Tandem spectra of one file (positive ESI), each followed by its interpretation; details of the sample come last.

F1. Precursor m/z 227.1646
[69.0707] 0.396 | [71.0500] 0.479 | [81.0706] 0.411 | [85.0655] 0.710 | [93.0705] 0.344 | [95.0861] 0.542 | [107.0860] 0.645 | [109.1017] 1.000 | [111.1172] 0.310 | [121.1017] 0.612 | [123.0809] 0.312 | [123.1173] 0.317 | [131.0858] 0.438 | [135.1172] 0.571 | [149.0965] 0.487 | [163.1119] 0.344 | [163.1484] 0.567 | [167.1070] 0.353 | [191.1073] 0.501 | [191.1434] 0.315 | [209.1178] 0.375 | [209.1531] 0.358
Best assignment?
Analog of 3-[4-methyl-1-(2-methylpropanoyl)-3-oxocyclohexyl]butanoic acid (CC(C)C(=O)C1(C(C)CC(=O)O)CCC(C)C(=O)C1); mass difference -42.0106, -C2H2O. Formula C13H22O3, [M+H]+. Treat the relationship as a lead only. It comes off at 864 s.
Fragment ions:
- 69.0707 C5H9+
- 71.0500 C4H7O+
- 81.0706 C6H9+
- 93.0705 C7H9+
- 95.0861 C7H11+
- 107.0860 C8H11+
- 109.1017 C8H13+
- 111.1172 C8H15+
- 121.1017 C9H13+
- 123.0809 C8H11O+
- 123.1173 C9H15+
- 131.0858 C10H11+
- 135.1172 C10H15+
- 149.0965 C10H13O+
- 163.1119 C11H15O+
- 163.1484 C12H19+
- 167.1070 C10H15O2+
- 191.1434 C13H19O+

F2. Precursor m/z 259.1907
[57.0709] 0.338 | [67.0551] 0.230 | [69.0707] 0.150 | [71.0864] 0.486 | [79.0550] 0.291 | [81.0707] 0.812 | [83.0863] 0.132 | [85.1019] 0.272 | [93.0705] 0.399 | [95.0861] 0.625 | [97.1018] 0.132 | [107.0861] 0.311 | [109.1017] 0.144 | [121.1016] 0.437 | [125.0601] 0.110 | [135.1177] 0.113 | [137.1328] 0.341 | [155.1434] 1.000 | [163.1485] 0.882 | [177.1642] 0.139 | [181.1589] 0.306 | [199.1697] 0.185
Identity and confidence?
Likely formula C14H26O4 ([M+H]+, ion C14H27O4+). Confidence 0.96. It comes off at 865 s.
Candidates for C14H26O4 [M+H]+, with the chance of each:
- CCCCCCCCCC(=O)CC(O)CC(=O)O (in silico) (0.17)
- none of these (0.83)
Fragment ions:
- 57.0709 C4H9+
- 67.0551 C5H7+
- 69.0707 C5H9+
- 71.0864 C5H11+
- 79.0550 C6H7+
- 81.0707 C6H9+
- 83.0863 C6H11+
- 85.1019 C6H13+
- 93.0705 C7H9+
- 95.0861 C7H11+
- 97.1018 C7H13+
- 107.0861 C8H11+
- 109.1017 C8H13+
- 121.1016 C9H13+
- 125.0601 C7H9O2+
- 135.1177 C10H15+
- 137.1328 C10H17+
- 155.1434 C10H19O+
- 163.1485 C12H19+
- 177.1642 C13H21+
- 181.1589 C12H21O+
- 199.1697 C12H23O2+

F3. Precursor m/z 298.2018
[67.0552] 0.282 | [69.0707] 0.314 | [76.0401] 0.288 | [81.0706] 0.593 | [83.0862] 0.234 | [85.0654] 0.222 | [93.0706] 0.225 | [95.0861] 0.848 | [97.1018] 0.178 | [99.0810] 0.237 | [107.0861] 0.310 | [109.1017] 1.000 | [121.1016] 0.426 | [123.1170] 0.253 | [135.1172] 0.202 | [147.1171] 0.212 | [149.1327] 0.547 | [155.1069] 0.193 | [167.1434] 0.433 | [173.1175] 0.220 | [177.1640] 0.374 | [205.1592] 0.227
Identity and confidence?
Composition C16H28NO4+; not identified further. Likely class: Carboxylic acids and derivatives. Confidence 1.00. It comes off at 865 s.
Fragment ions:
- 67.0552 C5H7+
- 69.0707 C5H9+
- 76.0401 C2H6NO2+
- 81.0706 C6H9+
- 83.0862 C6H11+
- 85.0654 C5H9O+
- 93.0706 C7H9+
- 95.0861 C7H11+
- 97.1018 C7H13+
- 99.0810 C6H11O+
- 107.0861 C8H11+
- 109.1017 C8H13+
- 121.1016 C9H13+
- 123.1170 C9H15+
- 135.1172 C10H15+
- 147.1171 C11H15+
- 149.1327 C11H17+
- 155.1069 C9H15O2+
- 167.1434 C11H19O+
- 173.1175 C9H17O3+
- 177.1640 C13H21+
- 205.1592 C14H21O+

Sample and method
Species: Mus musculus
Mass spectrometer: Q-Exactive
Preparation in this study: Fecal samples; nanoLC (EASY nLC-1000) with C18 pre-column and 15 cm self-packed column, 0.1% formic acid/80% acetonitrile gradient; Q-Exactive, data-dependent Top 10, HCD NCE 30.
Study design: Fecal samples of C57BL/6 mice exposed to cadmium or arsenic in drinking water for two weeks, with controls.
Sample: medium: drinking water; material: feces; time: 2 weeks exposure; method: nanoLC Q-Exactive positive DDA; strain: C57BL/6
Project: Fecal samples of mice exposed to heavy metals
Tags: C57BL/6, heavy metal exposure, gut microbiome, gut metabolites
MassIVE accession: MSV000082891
